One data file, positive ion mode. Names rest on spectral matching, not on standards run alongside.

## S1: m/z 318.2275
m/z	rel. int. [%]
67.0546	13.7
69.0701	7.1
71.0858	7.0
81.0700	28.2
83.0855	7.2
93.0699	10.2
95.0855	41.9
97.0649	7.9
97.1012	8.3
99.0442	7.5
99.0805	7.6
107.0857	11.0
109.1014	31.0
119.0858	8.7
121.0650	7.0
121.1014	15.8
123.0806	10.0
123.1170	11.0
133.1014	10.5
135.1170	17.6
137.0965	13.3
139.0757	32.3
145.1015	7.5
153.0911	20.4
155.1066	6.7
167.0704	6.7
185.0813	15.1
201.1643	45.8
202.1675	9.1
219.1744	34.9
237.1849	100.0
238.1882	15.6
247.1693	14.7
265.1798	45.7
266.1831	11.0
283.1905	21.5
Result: C16H32NO5+; most likely C16H28O5 as [M+NH4]+. No structure assigned. RT 243 s.

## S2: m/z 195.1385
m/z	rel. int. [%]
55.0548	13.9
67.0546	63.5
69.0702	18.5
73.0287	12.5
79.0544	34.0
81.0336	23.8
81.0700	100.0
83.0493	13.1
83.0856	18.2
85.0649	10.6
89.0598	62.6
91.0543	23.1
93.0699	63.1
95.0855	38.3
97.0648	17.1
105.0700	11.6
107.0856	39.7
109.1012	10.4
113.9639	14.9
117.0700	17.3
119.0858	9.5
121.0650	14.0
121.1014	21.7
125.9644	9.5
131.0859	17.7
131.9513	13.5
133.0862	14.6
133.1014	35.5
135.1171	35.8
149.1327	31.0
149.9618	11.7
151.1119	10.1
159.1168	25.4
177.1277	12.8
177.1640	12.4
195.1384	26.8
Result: Composition C12H19O2+; not identified further. RT 244 s.

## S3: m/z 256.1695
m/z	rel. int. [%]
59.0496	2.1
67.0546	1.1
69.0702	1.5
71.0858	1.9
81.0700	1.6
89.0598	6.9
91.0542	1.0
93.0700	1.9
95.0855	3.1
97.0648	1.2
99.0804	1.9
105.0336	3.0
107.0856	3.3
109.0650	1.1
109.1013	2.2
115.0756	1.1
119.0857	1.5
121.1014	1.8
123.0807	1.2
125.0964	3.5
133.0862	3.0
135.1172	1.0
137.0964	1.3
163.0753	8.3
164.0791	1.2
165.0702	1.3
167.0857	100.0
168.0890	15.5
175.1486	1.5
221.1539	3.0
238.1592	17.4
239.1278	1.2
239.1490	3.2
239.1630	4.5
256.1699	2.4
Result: Best ion formula, uncertain: C17H22NO+. RT 247 s.

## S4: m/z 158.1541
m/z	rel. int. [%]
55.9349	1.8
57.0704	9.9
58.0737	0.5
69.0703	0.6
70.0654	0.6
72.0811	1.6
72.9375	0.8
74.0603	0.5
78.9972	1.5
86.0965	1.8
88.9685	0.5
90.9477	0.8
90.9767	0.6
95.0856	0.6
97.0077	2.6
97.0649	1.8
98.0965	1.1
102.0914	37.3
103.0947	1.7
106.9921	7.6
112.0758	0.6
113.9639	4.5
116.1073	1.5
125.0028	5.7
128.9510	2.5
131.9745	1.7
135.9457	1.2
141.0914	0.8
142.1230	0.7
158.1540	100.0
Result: Composition C9H20NO+; not identified further. RT 247 s.

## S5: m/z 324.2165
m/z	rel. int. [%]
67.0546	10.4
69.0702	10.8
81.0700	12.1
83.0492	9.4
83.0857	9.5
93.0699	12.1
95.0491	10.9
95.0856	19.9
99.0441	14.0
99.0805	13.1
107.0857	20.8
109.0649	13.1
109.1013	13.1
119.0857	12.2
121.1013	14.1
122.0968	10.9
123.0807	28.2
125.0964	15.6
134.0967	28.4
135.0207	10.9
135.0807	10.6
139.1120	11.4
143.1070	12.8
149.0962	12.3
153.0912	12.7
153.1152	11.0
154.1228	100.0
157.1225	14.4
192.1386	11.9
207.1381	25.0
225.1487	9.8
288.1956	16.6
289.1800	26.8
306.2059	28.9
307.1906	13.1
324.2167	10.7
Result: Composition C18H30NO4+; not identified further. RT 247 s.

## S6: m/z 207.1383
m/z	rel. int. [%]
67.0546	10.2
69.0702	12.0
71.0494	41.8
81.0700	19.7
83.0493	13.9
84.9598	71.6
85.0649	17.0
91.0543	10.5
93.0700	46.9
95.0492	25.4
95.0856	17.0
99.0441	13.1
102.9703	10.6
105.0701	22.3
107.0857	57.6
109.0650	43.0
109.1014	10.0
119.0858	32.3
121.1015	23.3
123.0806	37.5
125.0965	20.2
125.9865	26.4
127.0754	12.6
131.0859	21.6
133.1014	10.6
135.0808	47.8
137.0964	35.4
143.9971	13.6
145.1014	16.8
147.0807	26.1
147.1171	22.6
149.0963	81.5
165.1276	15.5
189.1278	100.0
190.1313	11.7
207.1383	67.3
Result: Composition C13H19O2+; not identified further. RT 248 s.

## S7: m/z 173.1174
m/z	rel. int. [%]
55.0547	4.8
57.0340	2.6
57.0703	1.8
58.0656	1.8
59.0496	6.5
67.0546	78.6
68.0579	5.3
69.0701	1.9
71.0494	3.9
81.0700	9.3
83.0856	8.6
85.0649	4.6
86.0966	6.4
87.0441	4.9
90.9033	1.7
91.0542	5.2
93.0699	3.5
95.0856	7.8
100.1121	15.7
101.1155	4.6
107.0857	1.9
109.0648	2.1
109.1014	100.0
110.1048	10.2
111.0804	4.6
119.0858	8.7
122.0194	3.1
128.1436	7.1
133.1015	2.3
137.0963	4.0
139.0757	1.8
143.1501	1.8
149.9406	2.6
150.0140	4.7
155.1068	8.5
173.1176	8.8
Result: C9H17O3+; most likely C9H16O3 as [M+H]+. No structure assigned. RT 250 s.

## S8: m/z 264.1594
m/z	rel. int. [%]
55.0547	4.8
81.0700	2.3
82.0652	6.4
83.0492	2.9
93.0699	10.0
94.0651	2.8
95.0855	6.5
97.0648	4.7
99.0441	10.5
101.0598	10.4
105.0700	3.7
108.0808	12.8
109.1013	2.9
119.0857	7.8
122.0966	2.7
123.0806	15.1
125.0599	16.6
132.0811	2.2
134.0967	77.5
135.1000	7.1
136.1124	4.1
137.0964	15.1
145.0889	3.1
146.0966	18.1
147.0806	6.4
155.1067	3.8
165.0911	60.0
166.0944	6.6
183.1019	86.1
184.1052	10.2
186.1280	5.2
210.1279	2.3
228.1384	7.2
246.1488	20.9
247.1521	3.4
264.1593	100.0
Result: Composition C15H22NO3+; not identified further. RT 251 s.

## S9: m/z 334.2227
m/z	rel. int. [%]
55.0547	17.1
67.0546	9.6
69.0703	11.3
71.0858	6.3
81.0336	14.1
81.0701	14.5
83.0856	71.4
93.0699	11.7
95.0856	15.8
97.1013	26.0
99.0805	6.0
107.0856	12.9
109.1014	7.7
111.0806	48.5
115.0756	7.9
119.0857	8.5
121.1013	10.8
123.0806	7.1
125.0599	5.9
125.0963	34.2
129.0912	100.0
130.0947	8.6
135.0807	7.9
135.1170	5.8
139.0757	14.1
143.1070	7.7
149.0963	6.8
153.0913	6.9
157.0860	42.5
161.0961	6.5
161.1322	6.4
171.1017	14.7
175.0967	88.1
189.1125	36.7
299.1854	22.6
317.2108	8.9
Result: C16H32NO6+; most likely C16H28O6 as [M+NH4]+. No structure assigned. RT 251 s.

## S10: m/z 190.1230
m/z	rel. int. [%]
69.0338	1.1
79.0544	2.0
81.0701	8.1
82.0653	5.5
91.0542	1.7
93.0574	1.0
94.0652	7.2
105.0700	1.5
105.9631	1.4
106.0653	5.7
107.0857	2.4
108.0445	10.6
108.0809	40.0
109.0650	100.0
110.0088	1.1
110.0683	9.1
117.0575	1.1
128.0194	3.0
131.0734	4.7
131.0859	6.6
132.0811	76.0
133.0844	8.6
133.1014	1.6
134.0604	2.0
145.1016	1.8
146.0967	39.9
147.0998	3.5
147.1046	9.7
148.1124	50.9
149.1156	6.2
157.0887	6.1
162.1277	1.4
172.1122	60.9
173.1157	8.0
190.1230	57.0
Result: C12H16NO+; most likely C12H15NO as [M+H]+. No structure assigned. RT 252 s.

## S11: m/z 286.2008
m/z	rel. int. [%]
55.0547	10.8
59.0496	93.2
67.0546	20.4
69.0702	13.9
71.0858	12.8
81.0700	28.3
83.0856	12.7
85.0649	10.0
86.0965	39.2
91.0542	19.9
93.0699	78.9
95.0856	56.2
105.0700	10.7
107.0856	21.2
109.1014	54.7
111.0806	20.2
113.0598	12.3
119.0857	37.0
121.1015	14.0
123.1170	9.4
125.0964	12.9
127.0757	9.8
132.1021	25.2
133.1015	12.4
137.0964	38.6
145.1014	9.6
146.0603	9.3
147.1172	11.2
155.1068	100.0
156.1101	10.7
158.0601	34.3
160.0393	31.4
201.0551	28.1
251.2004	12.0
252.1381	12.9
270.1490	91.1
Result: Composition C15H28NO4+; not identified further. RT 252 s.

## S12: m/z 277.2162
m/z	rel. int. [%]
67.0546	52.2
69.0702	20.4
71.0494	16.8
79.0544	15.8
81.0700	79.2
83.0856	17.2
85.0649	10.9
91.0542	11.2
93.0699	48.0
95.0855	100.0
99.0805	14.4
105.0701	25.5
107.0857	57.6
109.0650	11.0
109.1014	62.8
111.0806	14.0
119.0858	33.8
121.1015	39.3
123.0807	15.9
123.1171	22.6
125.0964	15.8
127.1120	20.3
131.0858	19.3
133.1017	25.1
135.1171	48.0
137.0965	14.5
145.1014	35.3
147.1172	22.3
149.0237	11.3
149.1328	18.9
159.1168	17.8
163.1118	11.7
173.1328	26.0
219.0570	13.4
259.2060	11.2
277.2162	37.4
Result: Composition C18H29O2+; not identified further. Class: Fatty Acyls. RT 256 s.

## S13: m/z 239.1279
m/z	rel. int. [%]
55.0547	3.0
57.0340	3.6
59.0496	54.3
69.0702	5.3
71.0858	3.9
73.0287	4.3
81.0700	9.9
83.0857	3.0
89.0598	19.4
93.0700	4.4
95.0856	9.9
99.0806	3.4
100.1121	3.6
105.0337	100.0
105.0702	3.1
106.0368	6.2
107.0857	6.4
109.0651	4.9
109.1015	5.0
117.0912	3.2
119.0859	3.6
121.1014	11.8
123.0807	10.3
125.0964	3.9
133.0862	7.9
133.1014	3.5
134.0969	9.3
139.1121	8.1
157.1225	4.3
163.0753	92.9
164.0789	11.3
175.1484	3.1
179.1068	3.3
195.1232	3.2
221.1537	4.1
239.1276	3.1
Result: Composition C13H19O4+; not identified further. Class: Benzene and substituted derivatives. RT 256 s.

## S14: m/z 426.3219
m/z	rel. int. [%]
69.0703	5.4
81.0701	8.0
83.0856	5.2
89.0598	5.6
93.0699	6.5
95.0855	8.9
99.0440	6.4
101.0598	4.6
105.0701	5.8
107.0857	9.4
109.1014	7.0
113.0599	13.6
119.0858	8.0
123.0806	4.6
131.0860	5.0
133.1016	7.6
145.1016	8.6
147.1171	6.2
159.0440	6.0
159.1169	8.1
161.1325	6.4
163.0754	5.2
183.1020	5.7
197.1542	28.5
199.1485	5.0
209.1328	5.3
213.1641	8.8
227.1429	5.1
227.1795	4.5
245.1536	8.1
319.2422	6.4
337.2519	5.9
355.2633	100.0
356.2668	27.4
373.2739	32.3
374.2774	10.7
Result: Formula C24H40O5, ion [M+NH4]+. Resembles cholic acid (CC12C(O)CC3C(C(O)CC4CC(O)CCC43C)C1CCC2C(C)CCC(=O)O) but not peak for peak; possibly an isomer. Belongs to Steroids and steroid derivatives. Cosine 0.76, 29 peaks. RT 257 s.

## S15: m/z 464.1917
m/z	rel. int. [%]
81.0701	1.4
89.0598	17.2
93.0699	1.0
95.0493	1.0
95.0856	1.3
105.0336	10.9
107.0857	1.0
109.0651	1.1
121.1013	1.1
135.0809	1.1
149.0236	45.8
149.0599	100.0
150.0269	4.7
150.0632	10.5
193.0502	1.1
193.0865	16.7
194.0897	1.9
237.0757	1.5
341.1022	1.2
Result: C23H30NO9+; most likely C23H26O9 as [M+NH4]+. No structure assigned. Class: Benzene and substituted derivatives. RT 258 s.
Candidates for C23H26O9 [M+NH4]+, with the chance of each: O=C(OCCOCCOC(=O)c1ccccc1C(=O)OCCOCCO)c1ccccc1 (in silico) (0.23) | something else (0.77)

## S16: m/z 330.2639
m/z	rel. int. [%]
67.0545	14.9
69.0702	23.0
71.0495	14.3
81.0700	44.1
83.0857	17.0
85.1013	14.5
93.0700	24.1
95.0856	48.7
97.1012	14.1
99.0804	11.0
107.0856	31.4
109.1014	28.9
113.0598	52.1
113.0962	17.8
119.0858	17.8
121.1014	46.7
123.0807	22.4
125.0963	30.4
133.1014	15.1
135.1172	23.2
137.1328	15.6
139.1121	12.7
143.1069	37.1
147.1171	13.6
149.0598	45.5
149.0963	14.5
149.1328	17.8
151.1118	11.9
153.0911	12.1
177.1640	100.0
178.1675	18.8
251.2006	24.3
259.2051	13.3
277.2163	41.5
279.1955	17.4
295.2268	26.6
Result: Composition C18H36NO4+; not identified further. RT 259 s.

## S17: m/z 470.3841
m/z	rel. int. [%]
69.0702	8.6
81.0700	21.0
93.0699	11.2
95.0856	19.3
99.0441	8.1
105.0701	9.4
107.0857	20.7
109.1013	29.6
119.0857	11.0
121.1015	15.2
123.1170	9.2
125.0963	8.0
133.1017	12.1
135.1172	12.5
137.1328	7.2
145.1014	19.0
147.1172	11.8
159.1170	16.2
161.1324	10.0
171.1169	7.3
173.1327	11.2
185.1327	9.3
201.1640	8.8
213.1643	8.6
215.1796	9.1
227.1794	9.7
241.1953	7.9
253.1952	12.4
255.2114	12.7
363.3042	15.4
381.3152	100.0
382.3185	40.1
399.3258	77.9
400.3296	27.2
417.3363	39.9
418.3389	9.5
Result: C27H52NO5+; most likely C27H48O5 as [M+NH4]+. No structure assigned. Class: Steroids and steroid derivatives. RT 260 s.
Candidates for C27H48O5 [M+NH4]+, with the chance of each: 5beta-Bufol, CC(CCCC(C)(O)CO)C1CCC2C3C(O)CC4CC(O)CCC4(C)C3CC(O)C12C (0.14) | 5b-Cholestane-3a,7a,12a,24,25-pentol, CC(CCC(O)C(C)(C)O)C1CCC2C3C(O)CC4CC(O)CCC4(C)C3CC(O)C12C (0.08) | 5b-Cholestane-3a,7a,12a,23R,25-pentol, CC(CC(O)CC(C)(C)O)C1CCC2C3C(O)CC4CC(O)CCC4(C)C3CC(O)C12C (0.05) | 5beta-cholestane-3alpha,7alpha,12alpha,24,26-pentol, CC(CO)C(O)CCC(C)C1CCC2C3C(O)CC4CC(O)CCC4(C)C3CC(O)C12C (0.04) | something else (0.69)

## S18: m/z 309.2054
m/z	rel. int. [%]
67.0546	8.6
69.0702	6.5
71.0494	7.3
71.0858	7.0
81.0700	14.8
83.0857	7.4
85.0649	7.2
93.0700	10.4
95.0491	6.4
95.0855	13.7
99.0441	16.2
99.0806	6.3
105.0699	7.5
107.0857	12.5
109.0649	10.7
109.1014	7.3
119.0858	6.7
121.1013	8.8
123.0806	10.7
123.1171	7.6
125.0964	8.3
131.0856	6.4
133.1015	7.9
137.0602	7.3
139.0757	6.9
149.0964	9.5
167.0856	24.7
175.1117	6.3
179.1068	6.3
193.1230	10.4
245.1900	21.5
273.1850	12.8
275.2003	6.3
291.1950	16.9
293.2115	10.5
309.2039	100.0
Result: No confident match or formula. RT 262 s.

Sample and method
Sample origin: Homo sapiens
Mass spectrometer: Q Exactive
Study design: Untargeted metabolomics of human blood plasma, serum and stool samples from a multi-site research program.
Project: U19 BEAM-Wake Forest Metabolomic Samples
